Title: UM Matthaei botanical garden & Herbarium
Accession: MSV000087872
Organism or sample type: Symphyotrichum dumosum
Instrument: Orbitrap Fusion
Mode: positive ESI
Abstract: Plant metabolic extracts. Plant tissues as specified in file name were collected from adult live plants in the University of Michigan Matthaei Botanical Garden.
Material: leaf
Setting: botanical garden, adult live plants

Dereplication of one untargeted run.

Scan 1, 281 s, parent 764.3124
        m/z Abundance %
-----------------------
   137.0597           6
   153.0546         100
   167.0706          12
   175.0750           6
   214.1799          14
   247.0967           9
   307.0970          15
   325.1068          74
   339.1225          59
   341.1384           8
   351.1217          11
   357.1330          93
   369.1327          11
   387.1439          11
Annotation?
Ion C37H50NO16+, likely [M+NH4]+ of C37H46O16; structure open. Likely class: 2-arylbenzofuran flavonoids. (p = 0.97).
Ranked candidates for C37H46O16 [M+NH4]+: 0.12 COc1cc(C(O)C(CO)Oc2c(OC)cc(C3Oc4c(OC)cc(C=CCO)cc4C3COC3OC(CO)C(O)C(O)C3O)cc2OC)ccc1O; 0.03 COc1cc(C(O)C(CO)Oc2c(OC)cc(C3Oc4c(OC)cc(C=CCO)cc4C3CO)cc2OC)ccc1OC1OC(CO)C(O)C(O)C1O (in silico); 0.85 not listed

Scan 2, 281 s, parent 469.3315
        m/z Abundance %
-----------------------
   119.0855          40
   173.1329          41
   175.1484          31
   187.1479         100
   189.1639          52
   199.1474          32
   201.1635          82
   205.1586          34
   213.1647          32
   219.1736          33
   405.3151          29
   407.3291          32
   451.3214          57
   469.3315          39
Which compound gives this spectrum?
Fragment formulas: 451.3214 C30H43O3+, 201.1635 C15H21+, 187.1479 C14H19+. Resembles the [M+H]+ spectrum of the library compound (C=C(C)C1CCC2(C(=O)O)CCC3(C)C(CCC4C5(C)CCC(=O)C(C)(C)C5C(O)CC43C)C12, m/z 471.3469); the precursor differs by -H2. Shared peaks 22, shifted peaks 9. Ion C30H45O4+, neutral C30H44O4. The scaffold is a hypothesis.

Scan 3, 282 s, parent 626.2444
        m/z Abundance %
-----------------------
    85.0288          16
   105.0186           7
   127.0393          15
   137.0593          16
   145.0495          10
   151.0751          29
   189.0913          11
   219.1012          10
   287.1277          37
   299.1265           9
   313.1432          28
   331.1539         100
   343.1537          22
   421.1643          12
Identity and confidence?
Ion C29H40NO14+, likely [M+NH4]+ of C29H36O14; structure open. (p = 0.94).
Ranked candidates for C29H36O14 [M+NH4]+: 0.21 COc1cc(C2Oc3c(OC)cc(CCCO)cc3C2COC2OC(COC(=O)CC(=O)O)C(O)C(O)C2O)ccc1O (in silico); 0.79 not listed

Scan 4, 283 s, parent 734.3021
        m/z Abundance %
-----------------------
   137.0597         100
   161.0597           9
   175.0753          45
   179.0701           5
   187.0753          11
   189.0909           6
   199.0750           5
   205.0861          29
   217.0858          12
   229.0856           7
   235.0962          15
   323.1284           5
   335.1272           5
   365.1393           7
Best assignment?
Assigned ions: 205.0861 C12H13O3+, 175.0753 C11H11O2+, 137.0597 C8H9O2+. Ion C36H48NO15+, likely [M+NH4]+ of C36H44O15; structure open. (p = 0.98)

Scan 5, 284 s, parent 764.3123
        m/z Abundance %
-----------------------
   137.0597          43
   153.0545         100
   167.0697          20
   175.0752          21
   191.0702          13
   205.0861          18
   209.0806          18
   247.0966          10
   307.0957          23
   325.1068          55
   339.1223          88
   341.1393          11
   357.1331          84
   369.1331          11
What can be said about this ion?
Fragment formulas: 357.1331 C20H21O6+, 339.1223 C20H19O5+, 153.0545 C8H9O3+. Ion C37H50NO16+, likely [M+NH4]+ of C37H46O16; structure open. (p = 0.92)

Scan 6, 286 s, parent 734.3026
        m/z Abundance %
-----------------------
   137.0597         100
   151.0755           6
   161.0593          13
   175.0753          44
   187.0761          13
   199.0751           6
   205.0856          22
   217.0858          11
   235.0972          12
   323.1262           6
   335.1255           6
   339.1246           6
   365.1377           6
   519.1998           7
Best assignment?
Ion C36H48NO15+, likely [M+NH4]+ of C36H44O15; structure open. (p = 0.98)

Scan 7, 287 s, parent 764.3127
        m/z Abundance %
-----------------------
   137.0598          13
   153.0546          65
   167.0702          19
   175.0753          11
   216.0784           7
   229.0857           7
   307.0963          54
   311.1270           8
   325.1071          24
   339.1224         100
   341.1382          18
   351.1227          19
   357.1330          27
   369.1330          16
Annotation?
Peaks explained: 339.1224 C20H19O5+, 153.0546 C8H9O3+. Ion C37H50NO16+, likely [M+NH4]+ of C37H46O16; structure open. (p = 0.94)

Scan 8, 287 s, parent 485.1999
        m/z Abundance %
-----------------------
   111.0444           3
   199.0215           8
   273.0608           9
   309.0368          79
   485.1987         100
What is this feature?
No annotation.

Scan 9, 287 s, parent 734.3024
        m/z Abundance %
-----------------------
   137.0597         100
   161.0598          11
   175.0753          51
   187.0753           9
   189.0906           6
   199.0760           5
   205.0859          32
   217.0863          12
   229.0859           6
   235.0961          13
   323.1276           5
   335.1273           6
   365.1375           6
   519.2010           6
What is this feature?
Main product ions: 235.0961 C13H15O4+, 217.0863 C13H13O3+, 205.0859 C12H13O3+, 175.0753 C11H11O2+, 161.0598 C10H9O2+, 137.0597 C8H9O2+. Ion C36H48NO15+, likely [M+NH4]+ of C36H44O15; structure open. (p = 0.99)

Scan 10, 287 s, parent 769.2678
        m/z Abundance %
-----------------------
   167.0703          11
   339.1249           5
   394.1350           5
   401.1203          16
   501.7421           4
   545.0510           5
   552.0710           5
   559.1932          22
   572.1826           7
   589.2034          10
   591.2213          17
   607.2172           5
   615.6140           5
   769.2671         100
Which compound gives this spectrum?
Ion C37H46NaO16+, likely [M+Na]+ of C37H46O16; structure open. (p = 0.94).
Ranked candidates for C37H46O16 [M+Na]+: 0.08 COc1cc(C(O)C(CO)Oc2c(OC)cc(C3Oc4c(OC)cc(C=CCOC5OC(CO)C(O)C(O)C5O)cc4C3CO)cc2OC)ccc1O (in silico); 0.04 COc1cc(C(O)C(CO)Oc2c(OC)cc(C3Oc4c(OC)cc(C=CCO)cc4C3COC3OC(CO)C(O)C(O)C3O)cc2OC)ccc1O; 0.88 not listed

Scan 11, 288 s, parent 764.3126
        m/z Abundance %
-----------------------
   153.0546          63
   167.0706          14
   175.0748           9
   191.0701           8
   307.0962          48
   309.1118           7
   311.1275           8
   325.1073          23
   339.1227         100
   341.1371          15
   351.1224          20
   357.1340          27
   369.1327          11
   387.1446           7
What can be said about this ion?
Ion C37H50NO16+, likely [M+NH4]+ of C37H46O16; structure open. (p = 0.94)

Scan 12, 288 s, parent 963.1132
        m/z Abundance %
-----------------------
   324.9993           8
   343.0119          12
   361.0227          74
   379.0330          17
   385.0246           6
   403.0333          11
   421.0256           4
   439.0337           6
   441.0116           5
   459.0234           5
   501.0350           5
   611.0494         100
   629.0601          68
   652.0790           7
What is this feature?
Unknown.

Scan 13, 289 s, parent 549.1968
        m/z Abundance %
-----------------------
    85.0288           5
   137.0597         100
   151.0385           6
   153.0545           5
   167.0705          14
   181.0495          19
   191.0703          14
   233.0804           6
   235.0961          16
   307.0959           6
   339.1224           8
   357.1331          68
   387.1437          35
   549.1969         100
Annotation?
Assigned ions: 357.1331 C20H21O6+, 137.0597 C8H9O2+. Composition C27H33O12+; not identified further. Likely class: Lignan glycosides. (p = 1.00)

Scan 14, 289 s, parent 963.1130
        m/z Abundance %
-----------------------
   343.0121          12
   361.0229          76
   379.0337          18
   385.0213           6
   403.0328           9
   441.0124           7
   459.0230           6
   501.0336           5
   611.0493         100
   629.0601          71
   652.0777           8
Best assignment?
Unassigned.

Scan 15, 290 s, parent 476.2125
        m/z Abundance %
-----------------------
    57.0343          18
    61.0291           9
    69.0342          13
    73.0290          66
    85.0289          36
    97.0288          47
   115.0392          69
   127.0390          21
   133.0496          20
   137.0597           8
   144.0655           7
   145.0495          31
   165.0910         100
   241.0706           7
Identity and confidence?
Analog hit: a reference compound | CC(C)=CCc1cc(OC2OC(COC3OCC(O)(CO)C3O)C(O)C(O)C2O)ccc1O | [M+NH4]+ | delta -14.0157 | -CH2. (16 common, 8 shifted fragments) So [M+NH4]+ of C21H30O11. The scaffold is a hypothesis.

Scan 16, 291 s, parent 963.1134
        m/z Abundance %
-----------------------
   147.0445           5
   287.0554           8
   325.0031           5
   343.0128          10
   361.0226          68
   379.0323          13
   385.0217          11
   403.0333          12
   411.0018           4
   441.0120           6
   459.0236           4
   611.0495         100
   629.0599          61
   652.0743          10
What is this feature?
Unassigned.

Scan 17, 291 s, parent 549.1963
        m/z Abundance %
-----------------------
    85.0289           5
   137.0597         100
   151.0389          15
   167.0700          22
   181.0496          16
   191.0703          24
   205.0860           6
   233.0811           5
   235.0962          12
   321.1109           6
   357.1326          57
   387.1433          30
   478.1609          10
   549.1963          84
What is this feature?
Composition C27H33O12+; not identified further. Likely class: Lignan glycosides. (p = 1.00)

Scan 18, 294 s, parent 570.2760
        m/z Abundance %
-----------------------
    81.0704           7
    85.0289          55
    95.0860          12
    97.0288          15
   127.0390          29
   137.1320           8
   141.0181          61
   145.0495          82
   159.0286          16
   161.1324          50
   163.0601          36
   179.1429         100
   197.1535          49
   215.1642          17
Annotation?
Ion C24H44NO14+, likely [M+NH4]+ of C24H40O14; structure open. (p = 1.00)

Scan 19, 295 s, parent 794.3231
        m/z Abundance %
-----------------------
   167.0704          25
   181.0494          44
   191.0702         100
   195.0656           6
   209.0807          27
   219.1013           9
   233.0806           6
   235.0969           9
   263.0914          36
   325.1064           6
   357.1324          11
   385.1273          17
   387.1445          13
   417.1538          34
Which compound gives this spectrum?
Ion C38H52NO17+, likely [M+NH4]+ of C38H48O17; structure open. Likely class: Lignan glycosides. (p = 0.93)

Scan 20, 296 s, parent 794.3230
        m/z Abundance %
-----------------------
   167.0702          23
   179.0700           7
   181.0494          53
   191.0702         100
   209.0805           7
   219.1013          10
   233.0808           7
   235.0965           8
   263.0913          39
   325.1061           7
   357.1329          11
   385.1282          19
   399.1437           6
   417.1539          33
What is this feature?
Fragment formulas: 417.1539 C22H25O8+, 263.0913 C14H15O5+, 191.0702 C11H11O3+, 181.0494 C9H9O4+. Ion C38H52NO17+, likely [M+NH4]+ of C38H48O17; structure open. Likely class: Lignan glycosides. (p = 0.94)

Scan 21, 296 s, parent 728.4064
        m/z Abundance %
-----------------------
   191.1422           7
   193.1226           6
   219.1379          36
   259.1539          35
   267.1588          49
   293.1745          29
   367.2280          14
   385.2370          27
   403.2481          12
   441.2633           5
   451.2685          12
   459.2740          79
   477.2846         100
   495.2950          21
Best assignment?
Unassigned.

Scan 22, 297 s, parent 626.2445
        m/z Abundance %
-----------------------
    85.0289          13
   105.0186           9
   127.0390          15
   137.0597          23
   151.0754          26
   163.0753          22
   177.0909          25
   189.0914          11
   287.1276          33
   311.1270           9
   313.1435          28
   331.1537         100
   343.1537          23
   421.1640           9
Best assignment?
Peaks explained: 331.1537 C19H23O5+, 287.1276 C17H19O4+. Ion C29H40NO14+, likely [M+NH4]+ of C29H36O14; structure open. (p = 0.95).
Ranked candidates for C29H36O14 [M+NH4]+: 0.21 COc1cc(C2Oc3c(OC)cc(CCCO)cc3C2COC2OC(COC(=O)CC(=O)O)C(O)C(O)C2O)ccc1O (in silico); 0.79 not listed

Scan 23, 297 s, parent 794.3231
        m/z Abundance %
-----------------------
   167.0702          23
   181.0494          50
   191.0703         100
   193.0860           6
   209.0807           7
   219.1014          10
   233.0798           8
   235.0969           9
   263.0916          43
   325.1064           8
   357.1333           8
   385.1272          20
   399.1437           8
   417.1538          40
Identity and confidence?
Ion C38H52NO17+, likely [M+NH4]+ of C38H48O17; structure open. Likely class: Lignan glycosides. (p = 0.93)

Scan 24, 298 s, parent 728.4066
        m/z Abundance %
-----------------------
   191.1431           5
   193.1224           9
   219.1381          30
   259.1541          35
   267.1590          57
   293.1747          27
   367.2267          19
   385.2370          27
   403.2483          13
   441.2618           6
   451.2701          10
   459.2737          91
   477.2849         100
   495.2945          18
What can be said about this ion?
Unknown.

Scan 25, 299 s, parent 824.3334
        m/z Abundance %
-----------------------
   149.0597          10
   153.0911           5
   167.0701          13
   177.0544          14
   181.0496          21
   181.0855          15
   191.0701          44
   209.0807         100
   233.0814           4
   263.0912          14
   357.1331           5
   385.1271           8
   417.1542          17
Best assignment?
Ion C39H54NO18+, likely [M+NH4]+ of C39H50O18; structure open. Likely class: Lignan glycosides. (p = 0.98).
Ranked candidates for C39H50O18 [M+NH4]+: 0.09 COc1cc(C2OCC3C(c4cc(OC)c(OC(CO)C(O)c5cc(OC)c(OC6OC(CO)C(O)C(O)C6O)c(OC)c5)c(OC)c4)OCC23)cc(OC)c1O; 0.07 COc1cc(C(O)C(CO)Oc2c(OC)cc(C3OCC4C(c5cc(OC)c(OC6OC(CO)C(O)C(O)C6O)c(OC)c5)OCC34)cc2OC)cc(OC)c1O; 0.84 not listed

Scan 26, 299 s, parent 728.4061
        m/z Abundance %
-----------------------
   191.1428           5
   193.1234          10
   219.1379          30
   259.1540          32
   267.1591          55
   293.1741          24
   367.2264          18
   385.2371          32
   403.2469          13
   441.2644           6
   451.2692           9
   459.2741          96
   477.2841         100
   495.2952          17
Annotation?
Not annotated.

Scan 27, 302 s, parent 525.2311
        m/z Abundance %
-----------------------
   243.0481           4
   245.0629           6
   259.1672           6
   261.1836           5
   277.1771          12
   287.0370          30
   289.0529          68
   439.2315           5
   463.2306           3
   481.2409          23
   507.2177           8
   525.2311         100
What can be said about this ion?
Ion C24H38NaO11+, likely [M+Na]+ of C24H38O11; structure open. (p = 0.93)

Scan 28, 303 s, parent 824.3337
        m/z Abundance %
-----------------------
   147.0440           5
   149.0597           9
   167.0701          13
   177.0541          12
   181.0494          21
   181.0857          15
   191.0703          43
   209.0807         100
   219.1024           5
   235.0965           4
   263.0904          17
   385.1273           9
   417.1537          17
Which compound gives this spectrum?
Assigned ions: 209.0807 C11H13O4+, 191.0703 C11H11O3+, 181.0494 C9H9O4+. Ion C39H54NO18+, likely [M+NH4]+ of C39H50O18; structure open. Likely class: Lignan glycosides. (p = 0.98).
Ranked candidates for C39H50O18 [M+NH4]+: 0.09 COc1cc(C2OCC3C(c4cc(OC)c(OC(CO)C(O)c5cc(OC)c(OC6OC(CO)C(O)C(O)C6O)c(OC)c5)c(OC)c4)OCC23)cc(OC)c1O; 0.07 COc1cc(C(O)C(CO)Oc2c(OC)cc(C3OCC4C(c5cc(OC)c(OC6OC(CO)C(O)C(O)C6O)c(OC)c5)OCC34)cc2OC)cc(OC)c1O; 0.84 not listed

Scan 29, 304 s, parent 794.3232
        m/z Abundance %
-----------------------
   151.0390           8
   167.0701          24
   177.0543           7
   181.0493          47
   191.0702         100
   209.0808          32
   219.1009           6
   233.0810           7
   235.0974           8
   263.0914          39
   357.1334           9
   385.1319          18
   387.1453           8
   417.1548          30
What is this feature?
Ion C38H52NO17+, likely [M+NH4]+ of C38H48O17; structure open. Likely class: Lignan glycosides. (p = 0.92)

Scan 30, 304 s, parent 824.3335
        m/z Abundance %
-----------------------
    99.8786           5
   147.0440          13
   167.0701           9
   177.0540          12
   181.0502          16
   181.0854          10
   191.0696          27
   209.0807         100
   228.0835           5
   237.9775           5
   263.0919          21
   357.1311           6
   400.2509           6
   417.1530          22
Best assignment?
Main product ions: 417.1530 C22H25O8+, 263.0919 C14H15O5+, 209.0807 C11H13O4+, 191.0696 C11H11O3+, 181.0502 C9H9O4+, 147.0440 C9H7O2+. Ion C39H54NO18+, likely [M+NH4]+ of C39H50O18; structure open. Likely class: Lignan glycosides. (p = 0.95).
Ranked candidates for C39H50O18 [M+NH4]+: 0.09 COc1cc(C2OCC3C(c4cc(OC)c(OC(CO)C(O)c5cc(OC)c(OC6OC(CO)C(O)C(O)C6O)c(OC)c5)c(OC)c4)OCC23)cc(OC)c1O; 0.07 COc1cc(C(O)C(CO)Oc2c(OC)cc(C3OCC4C(c5cc(OC)c(OC6OC(CO)C(O)C(O)C6O)c(OC)c5)OCC34)cc2OC)cc(OC)c1O; 0.84 not listed

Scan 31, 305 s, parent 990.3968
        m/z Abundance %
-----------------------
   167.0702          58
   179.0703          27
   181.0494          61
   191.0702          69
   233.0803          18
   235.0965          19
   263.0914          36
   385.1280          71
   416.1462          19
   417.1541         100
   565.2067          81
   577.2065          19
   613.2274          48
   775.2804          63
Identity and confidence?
Ion C48H64NO21+, likely [M+NH4]+ of C48H60O21; structure open. Likely class: Lignan glycosides. (p = 0.95)

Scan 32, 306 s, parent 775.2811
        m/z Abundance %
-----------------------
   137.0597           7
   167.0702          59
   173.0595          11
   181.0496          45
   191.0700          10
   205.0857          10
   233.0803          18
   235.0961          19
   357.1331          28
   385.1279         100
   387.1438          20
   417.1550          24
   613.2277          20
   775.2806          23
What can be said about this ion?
Composition C38H47O17+; not identified further. Likely class: Lignan glycosides. (p = 0.97)

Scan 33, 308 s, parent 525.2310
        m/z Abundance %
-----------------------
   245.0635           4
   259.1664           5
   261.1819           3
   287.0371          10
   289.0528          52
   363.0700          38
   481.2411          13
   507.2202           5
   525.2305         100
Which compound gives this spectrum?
Ion C24H38NaO11+, likely [M+Na]+ of C24H38O11; structure open. (p = 0.98)
